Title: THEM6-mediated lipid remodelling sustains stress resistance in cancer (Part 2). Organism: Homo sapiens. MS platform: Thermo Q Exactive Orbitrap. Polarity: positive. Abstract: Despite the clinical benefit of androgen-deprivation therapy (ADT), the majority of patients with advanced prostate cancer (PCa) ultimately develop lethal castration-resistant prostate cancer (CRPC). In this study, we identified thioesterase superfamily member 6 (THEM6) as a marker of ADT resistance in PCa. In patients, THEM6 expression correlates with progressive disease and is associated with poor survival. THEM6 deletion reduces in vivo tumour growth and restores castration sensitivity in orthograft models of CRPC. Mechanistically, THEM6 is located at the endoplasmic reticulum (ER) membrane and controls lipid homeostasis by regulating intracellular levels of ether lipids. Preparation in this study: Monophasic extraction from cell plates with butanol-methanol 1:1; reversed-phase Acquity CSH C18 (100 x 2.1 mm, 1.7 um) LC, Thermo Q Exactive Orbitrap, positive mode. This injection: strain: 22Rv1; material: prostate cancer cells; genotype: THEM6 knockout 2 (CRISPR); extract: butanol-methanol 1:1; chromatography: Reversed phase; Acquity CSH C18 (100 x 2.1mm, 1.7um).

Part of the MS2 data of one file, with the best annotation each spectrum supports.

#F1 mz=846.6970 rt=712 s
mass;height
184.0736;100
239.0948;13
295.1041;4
[M+H]+ of PC 40:0, C48H96NO8P (rule-based lipid annotation). Only the total of carbons and double bonds is known.
Peak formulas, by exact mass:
  184.0736 = C5H15NO4P+

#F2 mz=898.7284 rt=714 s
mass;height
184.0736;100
Ion C52H101NO8P+, likely [M+H]+ of C52H100NO8P; structure open. Class: Glycerophospholipids.
Peak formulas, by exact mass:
  184.0736 = C5H15NO4P+

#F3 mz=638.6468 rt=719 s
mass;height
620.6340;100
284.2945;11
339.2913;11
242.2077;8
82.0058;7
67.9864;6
Ion formula probably C41H84NO3+. Class: Sphingolipids.
Peak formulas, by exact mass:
  284.2945 = C18H38NO+
  620.6340 = C41H82NO2+ (loss of H2O)

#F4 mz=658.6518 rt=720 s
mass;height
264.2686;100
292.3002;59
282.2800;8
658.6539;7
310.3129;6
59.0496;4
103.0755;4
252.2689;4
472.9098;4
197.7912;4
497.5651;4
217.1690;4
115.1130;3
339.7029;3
Fragments are those of a ceramide. Mass fits Cer 44:2;O2, C44H85NO3, as [M+H-H2O]+.
Peak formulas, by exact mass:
  59.0496 = C3H7O+
  103.0755 = C5H11O2+
  252.2689 = C17H34N+
  264.2686 = C18H34N+
  282.2800 = C18H36NO+
  292.3002 = C20H38N+
  658.6539 = C44H84NO2+ precursor

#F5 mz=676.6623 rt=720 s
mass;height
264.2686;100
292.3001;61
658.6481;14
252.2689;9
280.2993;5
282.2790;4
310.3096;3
Fragments are those of a ceramide. Mass fits Cer 44:2;O2, C44H85NO3, as [M+H]+. Sum composition; the individual chains are not resolved.
Peak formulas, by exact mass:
  252.2689 = C17H34N+
  264.2686 = C18H34N+
  280.2993 = C19H38N+
  282.2790 = C18H36NO+
  292.3001 = C20H38N+
  658.6481 = C44H84NO2+ (loss of H2O)

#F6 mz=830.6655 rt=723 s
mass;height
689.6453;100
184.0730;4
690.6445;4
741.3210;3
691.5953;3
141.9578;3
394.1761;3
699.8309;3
Fragments are those of a phosphatidylethanolamine. Mass fits PE 42:1, C47H92NO8P, as [M+H]+.
Peak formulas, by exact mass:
  689.6453 = C45H85O4+ (loss of C2H8NO4P)

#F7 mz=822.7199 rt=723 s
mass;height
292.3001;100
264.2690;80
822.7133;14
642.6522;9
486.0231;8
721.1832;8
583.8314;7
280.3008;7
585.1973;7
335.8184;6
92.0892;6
Ion C50H96NO7+, likely [M+H-H2O]+ of C50H97NO8; structure open.
Peak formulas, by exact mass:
  264.2690 = C18H34N+
  280.3008 = C19H38N+
  292.3001 = C20H38N+
  822.7133 = C50H96NO7+ precursor

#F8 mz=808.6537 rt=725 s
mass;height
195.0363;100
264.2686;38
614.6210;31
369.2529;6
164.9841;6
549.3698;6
Unassigned.

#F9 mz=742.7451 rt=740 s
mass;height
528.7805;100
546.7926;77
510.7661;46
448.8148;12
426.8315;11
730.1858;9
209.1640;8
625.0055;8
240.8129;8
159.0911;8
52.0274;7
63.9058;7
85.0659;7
No confident match or formula.

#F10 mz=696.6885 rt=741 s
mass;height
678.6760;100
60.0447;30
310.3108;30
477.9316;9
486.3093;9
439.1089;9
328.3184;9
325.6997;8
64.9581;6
Ion C44H90NO4+, likely [M+H]+ of C44H89NO4; structure open. Class: Sphingolipids.
Peak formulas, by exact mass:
  60.0447 = C2H6NO+
  310.3108 = C20H40NO+
  678.6760 = C44H88NO3+ (loss of H2O)

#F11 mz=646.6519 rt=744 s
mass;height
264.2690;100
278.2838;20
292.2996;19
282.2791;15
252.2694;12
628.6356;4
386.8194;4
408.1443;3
Lipid: Cer 18:1;O2/25:0 (C43H85NO3, [M+H-H2O]+). Double-bond positions are not determined.
Peak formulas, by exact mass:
  252.2694 = C17H34N+
  264.2690 = C18H34N+
  278.2838 = C19H36N+
  282.2791 = C18H36NO+
  292.2996 = C20H38N+

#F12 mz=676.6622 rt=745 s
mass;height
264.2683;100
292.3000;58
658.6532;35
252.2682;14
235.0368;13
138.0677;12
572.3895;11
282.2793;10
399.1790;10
ceramide; Cer 44:2;O2; C44H85NO3; [M+H]+. Sum composition; the individual chains are not resolved.
Peak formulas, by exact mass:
  138.0677 = C8H10O2+•
  252.2682 = C17H34N+
  264.2683 = C18H34N+
  282.2793 = C18H36NO+
  292.3000 = C20H38N+
  658.6532 = C44H84NO2+ (loss of H2O)

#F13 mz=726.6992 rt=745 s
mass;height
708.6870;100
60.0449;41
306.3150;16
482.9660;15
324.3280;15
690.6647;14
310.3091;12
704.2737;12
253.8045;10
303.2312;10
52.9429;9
Lipid Cer 45:0;O4 (C45H91NO5, [M+H]+); chains and positions are not fixed.
Peak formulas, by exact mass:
  60.0449 = C2H6NO+
  303.2312 = C20H31O2+
  306.3150 = C21H40N+
  708.6870 = C45H90NO4+ (loss of H2O)

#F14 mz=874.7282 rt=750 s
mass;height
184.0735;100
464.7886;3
Fragments are those of a phosphatidylcholine. Mass fits PC 42:0, C50H100NO8P, as [M+H]+.
Peak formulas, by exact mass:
  184.0735 = C5H15NO4P+

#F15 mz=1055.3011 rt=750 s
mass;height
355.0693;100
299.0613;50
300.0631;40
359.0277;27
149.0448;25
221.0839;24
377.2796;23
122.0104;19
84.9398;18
Unassigned.

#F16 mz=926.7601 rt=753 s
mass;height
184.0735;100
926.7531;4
[M+H]+ of PC 46:2, C54H104NO8P (rule-based lipid annotation). Only the total of carbons and double bonds is known.
Peak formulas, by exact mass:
  184.0735 = C5H15NO4P+
  926.7531 = C54H105NO8P+ precursor

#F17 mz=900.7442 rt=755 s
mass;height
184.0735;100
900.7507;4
Ion C52H103NO8P+, likely [M+H]+ of C52H102NO8P; structure open.
Peak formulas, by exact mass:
  184.0735 = C5H15NO4P+
  900.7507 = C52H103NO8P+ precursor

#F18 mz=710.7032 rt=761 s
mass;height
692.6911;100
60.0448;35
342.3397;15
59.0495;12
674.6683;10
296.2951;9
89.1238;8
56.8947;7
Lipid Cer 45:0;O3 (C45H91NO4, [M+H]+); chains and positions are not fixed.
Peak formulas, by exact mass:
  59.0495 = C3H7O+
  60.0448 = C2H6NO+
  296.2951 = C19H38NO+
  692.6911 = C45H90NO3+ (loss of H2O)

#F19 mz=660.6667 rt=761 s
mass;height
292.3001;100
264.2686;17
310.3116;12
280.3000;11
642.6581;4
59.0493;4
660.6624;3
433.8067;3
Composition C44H86NO2+; not identified further. Class: Sphingolipids.
Peak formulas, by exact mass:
  264.2686 = C18H34N+
  280.3000 = C19H38N+
  292.3001 = C20H38N+
  310.3116 = C20H40NO+
  660.6624 = C44H86NO2+ precursor

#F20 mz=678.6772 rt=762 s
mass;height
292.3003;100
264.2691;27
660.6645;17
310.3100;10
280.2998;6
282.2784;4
Ion C44H88NO3+, likely [M+H]+ of C44H87NO3; structure open.
Peak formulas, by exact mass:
  264.2691 = C18H34N+
  280.2998 = C19H38N+
  282.2784 = C18H36NO+
  292.3003 = C20H38N+
  310.3100 = C20H40NO+
  660.6645 = C44H86NO2+ (loss of H2O)

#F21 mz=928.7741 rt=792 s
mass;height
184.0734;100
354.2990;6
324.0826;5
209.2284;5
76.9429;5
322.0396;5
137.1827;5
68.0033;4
Lipid: PC 46:1 (C54H106NO8P, [M+H]+). Only the total of carbons and double bonds is known.
Peak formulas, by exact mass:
  184.0734 = C5H15NO4P+

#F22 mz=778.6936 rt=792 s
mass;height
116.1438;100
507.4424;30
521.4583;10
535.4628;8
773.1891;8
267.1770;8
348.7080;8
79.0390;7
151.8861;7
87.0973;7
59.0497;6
Composition C48H92NO6+; not identified further. Class: Glycerolipids.
Peak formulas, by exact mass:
  59.0497 = C3H7O+
  79.0390 = C2H7O3+
  507.4424 = C32H59O4+
  521.4583 = C33H61O4+

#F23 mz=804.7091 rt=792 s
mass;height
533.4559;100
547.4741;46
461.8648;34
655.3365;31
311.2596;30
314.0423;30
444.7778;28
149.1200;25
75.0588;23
Composition C50H94NO6+; not identified further. Class: Glycerolipids.
Peak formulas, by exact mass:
  311.2596 = C19H35O3+
  533.4559 = C34H61O4+
  547.4741 = C35H63O4+

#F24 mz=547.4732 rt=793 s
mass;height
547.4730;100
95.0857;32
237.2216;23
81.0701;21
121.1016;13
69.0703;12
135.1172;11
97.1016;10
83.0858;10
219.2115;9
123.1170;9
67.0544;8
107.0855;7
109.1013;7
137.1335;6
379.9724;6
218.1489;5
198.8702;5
Ion formula probably C35H63O4+.
Peak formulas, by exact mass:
  67.0544 = C5H7+
  69.0703 = C5H9+
  81.0701 = C6H9+
  83.0858 = C6H11+
  95.0857 = C7H11+
  97.1016 = C7H13+
  107.0855 = C8H11+
  109.1013 = C8H13+
  121.1016 = C9H13+
  123.1170 = C9H15+
  135.1172 = C10H15+
  137.1335 = C10H17+
  219.2115 = C16H27+
  237.2216 = C16H29O+
  547.4730 = C35H63O4+ precursor

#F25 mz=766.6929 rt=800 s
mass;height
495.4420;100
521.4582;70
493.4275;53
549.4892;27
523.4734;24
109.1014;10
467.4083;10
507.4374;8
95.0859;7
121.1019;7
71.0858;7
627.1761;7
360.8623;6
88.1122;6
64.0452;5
Lipid: TG 44:1 (C47H88O6, [M+NH4]+). Only the total of carbons and double bonds is known.
Peak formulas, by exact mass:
  71.0858 = C5H11+
  88.1122 = C5H14N+
  95.0859 = C7H11+
  109.1014 = C8H13+
  121.1019 = C9H13+
  467.4083 = C29H55O4+
  493.4275 = C31H57O4+
  495.4420 = C31H59O4+
  521.4582 = C33H61O4+
  523.4734 = C33H63O4+
  549.4892 = C35H65O4+

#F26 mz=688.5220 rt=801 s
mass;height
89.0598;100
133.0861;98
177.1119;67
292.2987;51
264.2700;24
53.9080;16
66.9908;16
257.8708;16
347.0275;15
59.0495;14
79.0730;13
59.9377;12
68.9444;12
Composition C34H74NO12+; not identified further. Class: Organooxygen compounds.
Peak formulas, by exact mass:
  59.0495 = C3H7O+
  89.0598 = C4H9O2+
  133.0861 = C6H13O3+
  177.1119 = C8H17O4+
  264.2700 = C18H34N+

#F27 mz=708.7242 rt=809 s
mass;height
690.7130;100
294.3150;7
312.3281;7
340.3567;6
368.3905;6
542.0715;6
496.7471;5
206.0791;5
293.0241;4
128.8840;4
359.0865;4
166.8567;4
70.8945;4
Ion C46H94NO3+, likely [M+H]+ of C46H93NO3; structure open. Class: Sphingolipids.
Peak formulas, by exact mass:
  294.3150 = C20H40N+
  340.3567 = C22H46NO+
  368.3905 = C24H50NO+
  690.7130 = C46H92NO2+ (loss of H2O)

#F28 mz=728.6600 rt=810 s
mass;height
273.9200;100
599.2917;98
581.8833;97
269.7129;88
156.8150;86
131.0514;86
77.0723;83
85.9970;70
Not annotated.

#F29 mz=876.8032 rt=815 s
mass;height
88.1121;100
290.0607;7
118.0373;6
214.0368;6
Composition C55H106NO6+; not identified further.
